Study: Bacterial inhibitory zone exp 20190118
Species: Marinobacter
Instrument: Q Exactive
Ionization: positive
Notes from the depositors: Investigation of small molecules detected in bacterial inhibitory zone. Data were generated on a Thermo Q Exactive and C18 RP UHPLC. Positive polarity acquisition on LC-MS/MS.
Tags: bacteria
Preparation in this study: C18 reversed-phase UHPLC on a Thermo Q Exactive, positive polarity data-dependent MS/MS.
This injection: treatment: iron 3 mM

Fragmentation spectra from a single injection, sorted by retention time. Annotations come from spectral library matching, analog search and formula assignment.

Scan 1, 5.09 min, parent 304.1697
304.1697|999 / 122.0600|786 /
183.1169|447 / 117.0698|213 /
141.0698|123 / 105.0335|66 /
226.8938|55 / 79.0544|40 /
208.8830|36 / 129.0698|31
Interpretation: Ion formula C21H22NO+; adduct and structure open.
Annotated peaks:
  304.1697 C21H22NO+ (precursor)
  183.1169 C14H15+
  141.0698 C11H9+
  122.0600 C7H8NO+
  117.0698 C9H9+
  105.0335 C7H5O+
  79.0544 C6H7+

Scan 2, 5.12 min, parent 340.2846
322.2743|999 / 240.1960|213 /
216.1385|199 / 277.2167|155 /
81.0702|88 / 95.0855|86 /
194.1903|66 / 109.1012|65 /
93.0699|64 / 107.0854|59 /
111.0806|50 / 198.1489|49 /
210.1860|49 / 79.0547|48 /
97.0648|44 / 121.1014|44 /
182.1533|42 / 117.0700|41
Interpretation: Likely formula C20H37NO3 ([M+H]+, ion C20H38NO3+).
Annotated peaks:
  322.2743 C20H36NO2+ (loss of H2O)
  277.2167 C18H29O2+ (loss of C2H9NO)
  240.1960 C14H26NO2+
  210.1860 C13H24NO+
  198.1489 C11H20NO2+
  194.1903 C13H24N+
  182.1533 C11H20NO+
  121.1014 C9H13+
  117.0700 C9H9+
  111.0806 C7H11O+
  109.1012 C8H13+
  107.0854 C8H11+
  97.0648 C6H9O+
  95.0855 C7H11+
  93.0699 C7H9+
  81.0702 C6H9+
  79.0547 C6H7+

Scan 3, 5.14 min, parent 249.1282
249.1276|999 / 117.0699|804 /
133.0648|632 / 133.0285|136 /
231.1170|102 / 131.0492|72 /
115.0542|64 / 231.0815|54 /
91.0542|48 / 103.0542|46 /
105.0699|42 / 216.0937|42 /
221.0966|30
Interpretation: Ion formula C18H17O+; adduct and structure open.
Annotated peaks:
  249.1276 C18H17O+ (precursor)
  231.1170 C18H15+ (loss of H2O)
  133.0648 C9H9O+
  131.0492 C9H7O+
  117.0699 C9H9+
  115.0542 C9H7+
  105.0699 C8H9+
  103.0542 C8H7+
  91.0542 C7H7+

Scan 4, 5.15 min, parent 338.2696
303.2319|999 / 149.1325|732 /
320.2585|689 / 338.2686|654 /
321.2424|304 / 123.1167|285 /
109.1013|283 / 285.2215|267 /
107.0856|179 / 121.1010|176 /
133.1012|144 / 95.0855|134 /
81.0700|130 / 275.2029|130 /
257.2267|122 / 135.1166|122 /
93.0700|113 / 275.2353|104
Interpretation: Ion formula C20H36NO3+; adduct and structure open.
Annotated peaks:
  338.2686 C20H36NO3+ (precursor)
  321.2424 C20H33O3+ (loss of NH3)
  320.2585 C20H34NO2+ (loss of H2O)
  303.2319 C20H31O2+ (loss of H2O + NH3)
  285.2215 C20H29O+ (loss of 2 H2O + NH3)
  257.2267 C19H29+ (loss of CH7NO3)
  149.1325 C11H17+
  135.1166 C10H15+
  133.1012 C10H13+
  123.1167 C9H15+
  121.1010 C9H13+
  109.1013 C8H13+
  107.0856 C8H11+
  95.0855 C7H11+
  93.0700 C7H9+
  81.0700 C6H9+

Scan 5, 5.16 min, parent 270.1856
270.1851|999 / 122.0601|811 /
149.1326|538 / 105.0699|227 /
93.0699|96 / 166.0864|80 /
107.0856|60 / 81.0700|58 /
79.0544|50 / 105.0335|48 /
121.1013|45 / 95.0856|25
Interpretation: Likely formula C18H23NO ([M+H]+, ion C18H24NO+).
Annotated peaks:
  270.1851 C18H24NO+ (precursor)
  149.1326 C11H17+
  122.0601 C7H8NO+
  121.1013 C9H13+
  107.0856 C8H11+
  105.0699 C8H9+
  105.0335 C7H5O+
  93.0699 C7H9+
  81.0700 C6H9+
  79.0544 C6H7+

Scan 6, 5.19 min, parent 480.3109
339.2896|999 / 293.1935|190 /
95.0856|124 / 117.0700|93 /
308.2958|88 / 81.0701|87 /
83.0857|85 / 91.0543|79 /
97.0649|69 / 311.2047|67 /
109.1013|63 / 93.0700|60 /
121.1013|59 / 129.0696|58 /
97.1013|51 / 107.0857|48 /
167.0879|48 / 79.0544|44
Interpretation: Lipid: LPE 18:1 (C23H46NO7P, [M+H]+).
Annotated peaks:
  339.2896 C21H39O3+
  308.2958 C20H38NO+
  129.0696 C10H9+
  121.1013 C9H13+
  117.0700 C9H9+
  109.1013 C8H13+
  107.0857 C8H11+
  97.1013 C7H13+
  97.0649 C6H9O+
  95.0856 C7H11+
  93.0700 C7H9+
  91.0543 C7H7+
  83.0857 C6H11+
  81.0701 C6H9+
  79.0544 C6H7+

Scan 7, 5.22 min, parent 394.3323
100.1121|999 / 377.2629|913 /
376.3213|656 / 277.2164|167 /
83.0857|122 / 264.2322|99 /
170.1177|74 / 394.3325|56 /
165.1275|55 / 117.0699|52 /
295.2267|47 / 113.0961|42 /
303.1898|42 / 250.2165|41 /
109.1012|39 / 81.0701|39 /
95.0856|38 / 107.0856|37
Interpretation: Likely formula C24H43NO3 ([M+H]+, ion C24H44NO3+).
Annotated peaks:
  394.3325 C24H44NO3+ (precursor)
  376.3213 C24H42NO2+ (loss of H2O)
  295.2267 C18H31O3+ (loss of C6H13N)
  277.2164 C18H29O2+
  264.2322 C17H30NO+
  250.2165 C16H28NO+
  170.1177 C9H16NO2+
  165.1275 C11H17O+
  117.0699 C9H9+
  113.0961 C7H13O+
  100.1121 C6H14N+
  83.0857 C6H11+

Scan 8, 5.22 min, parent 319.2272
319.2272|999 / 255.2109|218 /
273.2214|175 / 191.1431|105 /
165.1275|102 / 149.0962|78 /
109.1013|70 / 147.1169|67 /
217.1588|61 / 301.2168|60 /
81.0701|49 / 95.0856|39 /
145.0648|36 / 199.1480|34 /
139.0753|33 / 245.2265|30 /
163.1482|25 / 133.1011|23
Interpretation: Level 3: related to the [M+H-H2O]+ ion of 7-hydroxy-1,4a-dimethyl-9-oxo-7-propan-2-yl-2,3,4,4b,5,6,10,10a-octahydrophenanthrene-1-carboxylic acid, CC(C)C1(O)C=C2C(=O)CC3C(C)(C(=O)O)CCCC3(C)C2CC1, with +H2 (+2.0157 Da). That gives C20H31O3+. The formula is firmer than the structure.
Annotated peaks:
  319.2272 C20H31O3+ (precursor)
  301.2168 C20H29O2+ (loss of H2O)
  273.2214 C19H29O+ (loss of CH2O2)
  255.2109 C19H27+ (loss of CH2O2 + H2O)
  245.2265 C18H29+ (loss of C2H2O3)
  217.1588 C15H21O+
  199.1480 C15H19+
  191.1431 C13H19O+
  165.1275 C11H17O+
  163.1482 C12H19+
  149.0962 C10H13O+
  147.1169 C11H15+
  139.0753 C8H11O2+
  133.1011 C10H13+
  109.1013 C8H13+
  95.0856 C7H11+
  81.0701 C6H9+

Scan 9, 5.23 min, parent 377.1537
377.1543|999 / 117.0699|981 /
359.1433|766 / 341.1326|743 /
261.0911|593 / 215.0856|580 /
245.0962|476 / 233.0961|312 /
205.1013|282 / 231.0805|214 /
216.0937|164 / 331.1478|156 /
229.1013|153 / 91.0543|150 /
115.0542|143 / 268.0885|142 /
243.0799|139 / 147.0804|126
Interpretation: Ion formula C27H21O2+; adduct and structure open.
Annotated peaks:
  377.1543 C27H21O2+ (precursor)
  359.1433 C27H19O+ (loss of H2O)
  341.1326 C27H17+ (loss of 2 H2O)
  331.1478 C26H19+ (loss of CH2O2)
  268.0885 C20H12O+•
  261.0911 C18H13O2+
  245.0962 C18H13O+
  243.0799 C18H11O+
  233.0961 C17H13O+
  231.0805 C17H11O+
  229.1013 C18H13+
  216.0937 C17H12+•
  215.0856 C17H11+
  205.1013 C16H13+
  147.0804 C10H11O+
  117.0699 C9H9+
  115.0542 C9H7+
  91.0543 C7H7+

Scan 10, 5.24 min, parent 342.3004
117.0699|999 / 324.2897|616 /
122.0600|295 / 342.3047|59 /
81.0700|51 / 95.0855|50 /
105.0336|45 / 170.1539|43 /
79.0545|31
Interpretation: Likely formula C20H39NO3 ([M+H]+, ion C20H40NO3+).
Annotated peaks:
  324.2897 C20H38NO2+ (loss of H2O)
  170.1539 C10H20NO+
  122.0600 C7H8NO+
  117.0699 C9H9+
  105.0336 C7H5O+
  95.0855 C7H11+
  81.0700 C6H9+

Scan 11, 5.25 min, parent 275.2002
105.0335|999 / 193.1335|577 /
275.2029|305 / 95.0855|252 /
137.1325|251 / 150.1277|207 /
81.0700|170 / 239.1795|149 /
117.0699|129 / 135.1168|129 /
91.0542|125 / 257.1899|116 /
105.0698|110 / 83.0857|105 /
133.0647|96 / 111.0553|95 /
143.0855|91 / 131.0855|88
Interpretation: Ion formula C18H27O2+; adduct and structure open.
Annotated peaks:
  275.2029 C18H27O2+ (precursor)
  257.1899 C18H25O+ (loss of H2O)
  239.1795 C18H23+ (loss of 2 H2O)
  143.0855 C11H11+
  137.1325 C10H17+
  135.1168 C10H15+
  133.0647 C9H9O+
  131.0855 C10H11+
  117.0699 C9H9+
  105.0698 C8H9+
  105.0335 C7H5O+
  95.0855 C7H11+
  91.0542 C7H7+
  83.0857 C6H11+
  81.0700 C6H9+

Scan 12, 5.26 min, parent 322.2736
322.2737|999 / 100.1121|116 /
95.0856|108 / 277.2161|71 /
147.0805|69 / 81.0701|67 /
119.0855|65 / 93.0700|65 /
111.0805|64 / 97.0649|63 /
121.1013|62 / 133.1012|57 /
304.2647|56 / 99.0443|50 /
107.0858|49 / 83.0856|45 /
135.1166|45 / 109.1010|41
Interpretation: Ion formula C20H36NO2+; adduct and structure open.
Annotated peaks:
  322.2737 C20H36NO2+ (precursor)
  304.2647 C20H34NO+ (loss of H2O)
  277.2161 C18H29O2+ (loss of C2H7N)
  147.0805 C10H11O+
  135.1166 C10H15+
  133.1012 C10H13+
  121.1013 C9H13+
  119.0855 C9H11+
  111.0805 C7H11O+
  109.1010 C8H13+
  107.0858 C8H11+
  100.1121 C6H14N+
  99.0443 C5H7O2+
  97.0649 C6H9O+
  95.0856 C7H11+
  93.0700 C7H9+
  83.0856 C6H11+
  81.0701 C6H9+

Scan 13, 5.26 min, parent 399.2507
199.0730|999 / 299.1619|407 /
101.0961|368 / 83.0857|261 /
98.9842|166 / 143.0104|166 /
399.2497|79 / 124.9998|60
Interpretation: Level 2: Tri(butoxyethyl)phosphate | C18H39O7P | [M+H]+ | C(CC)COCCOP(=O)(OCCOCCCC)OCCOCCCC.
Annotated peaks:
  399.2497 C18H40O7P+ (precursor)
  299.1619 C12H28O6P+
  199.0730 C6H16O5P+
  143.0104 C2H8O5P+
  124.9998 C2H6O4P+
  101.0961 C6H13O+
  98.9842 H4O4P+
  83.0857 C6H11+

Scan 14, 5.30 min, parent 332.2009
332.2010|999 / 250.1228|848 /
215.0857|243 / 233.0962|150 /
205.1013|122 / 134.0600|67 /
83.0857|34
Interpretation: Ion formula C23H26NO+; adduct and structure open.
Annotated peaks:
  332.2010 C23H26NO+ (precursor)
  250.1228 C17H16NO+ (loss of C6H10)
  233.0962 C17H13O+ (loss of C6H13N)
  215.0857 C17H11+
  205.1013 C16H13+
  134.0600 C8H8NO+

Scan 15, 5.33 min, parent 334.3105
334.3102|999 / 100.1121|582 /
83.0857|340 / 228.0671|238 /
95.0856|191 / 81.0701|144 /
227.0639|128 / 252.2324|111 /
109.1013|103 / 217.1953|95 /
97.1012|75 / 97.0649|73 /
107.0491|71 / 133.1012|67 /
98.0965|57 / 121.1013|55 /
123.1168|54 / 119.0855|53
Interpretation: Ion formula C22H40NO+; adduct and structure open.
Annotated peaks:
  334.3102 C22H40NO+ (precursor)
  252.2324 C16H30NO+ (loss of C6H10)
  217.1953 C16H25+
  133.1012 C10H13+
  123.1168 C9H15+
  121.1013 C9H13+
  119.0855 C9H11+
  109.1013 C8H13+
  107.0491 C7H7O+
  100.1121 C6H14N+
  98.0965 C6H12N+
  97.1012 C7H13+
  97.0649 C6H9O+
  95.0856 C7H11+
  83.0857 C6H11+
  81.0701 C6H9+

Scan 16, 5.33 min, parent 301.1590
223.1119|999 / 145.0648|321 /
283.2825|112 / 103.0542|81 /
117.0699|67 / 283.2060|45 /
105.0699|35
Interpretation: Ion formula probably C22H21O+.
Annotated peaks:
  223.1119 C16H15O+ (loss of C6H6)
  145.0648 C10H9O+
  117.0699 C9H9+
  103.0542 C8H7+

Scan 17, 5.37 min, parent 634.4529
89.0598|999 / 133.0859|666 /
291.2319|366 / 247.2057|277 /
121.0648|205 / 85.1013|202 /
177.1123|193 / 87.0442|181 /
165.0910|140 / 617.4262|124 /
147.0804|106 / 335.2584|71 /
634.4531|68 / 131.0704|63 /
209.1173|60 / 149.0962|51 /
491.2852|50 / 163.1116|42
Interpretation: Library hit: Nonoxynol-9; C33H60O10; [M+NH4]+; CCCCCCCCCc1ccc(OCCOCCOCCOCCOCCOCCOCCOCCOCCO)cc1.
Annotated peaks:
  634.4531 C33H64NO10+ (precursor)
  617.4262 C33H61O10+ (loss of NH3)
  491.2852 C24H43O10+
  335.2584 C21H35O3+
  291.2319 C19H31O2+
  247.2057 C17H27O+
  209.1173 C12H17O3+
  177.1123 C8H17O4+
  165.0910 C10H13O2+
  163.1116 C11H15O+
  149.0962 C10H13O+
  147.0804 C10H11O+
  133.0859 C6H13O3+
  131.0704 C6H11O3+
  121.0648 C8H9O+
  89.0598 C4H9O2+
  87.0442 C4H7O2+
  85.1013 C6H13+

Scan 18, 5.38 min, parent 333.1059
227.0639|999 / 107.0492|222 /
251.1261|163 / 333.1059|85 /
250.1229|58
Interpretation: Likely formula C20H16N2OS ([M+H]+, ion C20H17N2OS+). Class: Benzothiazoles.
Annotated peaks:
  333.1059 C20H17N2OS+ (precursor)
  227.0639 C13H11N2S+
  107.0492 C7H7O+
Candidates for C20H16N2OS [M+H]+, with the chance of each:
  2-[[4-(1,3-benzothiazol-2-yl)anilino]methyl]phenol, Oc1ccccc1CNc1ccc(-c2nc3ccccc3s2)cc1 0.09
  Oc1ccccc1CNc1ccccc1-c1nc2ccccc2s1 (in silico) 0.06
  none of these 0.85

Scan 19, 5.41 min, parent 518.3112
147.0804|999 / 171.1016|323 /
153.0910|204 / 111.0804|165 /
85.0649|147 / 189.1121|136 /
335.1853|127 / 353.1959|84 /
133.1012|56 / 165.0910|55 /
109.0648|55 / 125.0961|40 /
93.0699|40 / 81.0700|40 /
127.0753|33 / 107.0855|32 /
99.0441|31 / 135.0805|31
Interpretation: Likely formula C29H40O7 ([M+NH4]+, ion C29H44NO7+).
Annotated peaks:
  353.1959 C19H29O6+
  335.1853 C19H27O5+
  189.1121 C9H17O4+
  171.1016 C9H15O3+
  165.0910 C10H13O2+
  153.0910 C9H13O2+
  147.0804 C10H11O+
  133.1012 C10H13+
  125.0961 C8H13O+
  111.0804 C7H11O+
  109.0648 C7H9O+
  85.0649 C5H9O+

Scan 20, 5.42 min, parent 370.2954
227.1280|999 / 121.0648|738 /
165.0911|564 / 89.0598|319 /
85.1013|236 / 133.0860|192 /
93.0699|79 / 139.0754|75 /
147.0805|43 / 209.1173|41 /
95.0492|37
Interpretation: Likely formula C21H36O4 ([M+NH4]+, ion C21H40NO4+). Class: Phenol ethers.
Annotated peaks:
  227.1280 C12H19O4+
  165.0911 C10H13O2+
  147.0805 C10H11O+
  139.0754 C8H11O2+
  121.0648 C8H9O+
  93.0699 C7H9+
  85.1013 C6H13+
Candidates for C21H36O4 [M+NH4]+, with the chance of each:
  CCCCCCC(C)(C)c1ccc(OCCOCCOCCO)cc1 0.29
  none of these 0.71
